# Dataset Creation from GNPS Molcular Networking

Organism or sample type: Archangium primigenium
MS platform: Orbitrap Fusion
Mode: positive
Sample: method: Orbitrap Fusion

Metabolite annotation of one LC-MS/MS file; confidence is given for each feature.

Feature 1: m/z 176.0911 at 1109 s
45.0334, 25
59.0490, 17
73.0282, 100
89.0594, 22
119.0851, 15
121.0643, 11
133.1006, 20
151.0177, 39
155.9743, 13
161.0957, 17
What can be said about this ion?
Composition C7H14NO4+; not identified further.
Annotated peaks: 89.0594 = C4H9O2+; 73.0282 = C3H5O2+; 59.0490 = C3H7O+; 45.0334 = C2H5O+

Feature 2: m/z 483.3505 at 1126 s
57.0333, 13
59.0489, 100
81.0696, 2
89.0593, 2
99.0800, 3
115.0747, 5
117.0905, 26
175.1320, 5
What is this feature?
PPG (8), C24H50O9, [M+H]+, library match (level 2). SMILES CC(O)COC(C)COC(C)COC(C)COC(C)COC(C)COC(C)COC(C)CO. Belongs to Organic oxygen compounds / Organooxygen compounds.
Annotated peaks: 175.1320 = C9H19O3+; 117.0905 = C6H13O2+; 115.0747 = C6H11O2+; 99.0800 = C6H11O+; 59.0489 = C3H7O+; 57.0333 = C3H5O+

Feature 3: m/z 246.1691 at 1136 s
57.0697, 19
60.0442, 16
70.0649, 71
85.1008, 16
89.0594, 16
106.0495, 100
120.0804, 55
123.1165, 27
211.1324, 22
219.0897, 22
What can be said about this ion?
Composition C12H24NO4+; not identified further.
Annotated peaks: 211.1324 = C12H19O3+; 123.1165 = C9H15+; 120.0804 = C8H10N+; 106.0495 = C3H8NO3+; 89.0594 = C4H9O2+; 85.1008 = C6H13+; 70.0649 = C4H8N+; 60.0442 = C2H6NO+; 57.0697 = C4H9+

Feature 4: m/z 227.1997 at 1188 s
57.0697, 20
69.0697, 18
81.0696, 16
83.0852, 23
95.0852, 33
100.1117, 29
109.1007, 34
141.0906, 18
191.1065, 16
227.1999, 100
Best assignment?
Ion C14H27O2+, likely [M+H]+ of C14H26O2; structure open.
Annotated peaks: 227.1999 = precursor; 141.0906 = C8H13O2+; 109.1007 = C8H13+; 95.0852 = C7H11+; 83.0852 = C6H11+; 81.0696 = C6H9+; 69.0697 = C5H9+; 57.0697 = C4H9+

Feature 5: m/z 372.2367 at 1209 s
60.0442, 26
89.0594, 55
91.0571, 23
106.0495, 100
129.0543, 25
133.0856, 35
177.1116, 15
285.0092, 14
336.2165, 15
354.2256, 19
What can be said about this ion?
Ion C19H34NO6+, likely [M+H]+ of C19H33NO6; structure open.
Annotated peaks: 354.2256 = C19H32NO5+; 336.2165 = C19H30NO4+; 177.1116 = C8H17O4+; 133.0856 = C6H13O3+; 129.0543 = C6H9O3+; 106.0495 = C3H8NO3+; 89.0594 = C4H9O2+; 60.0442 = C2H6NO+
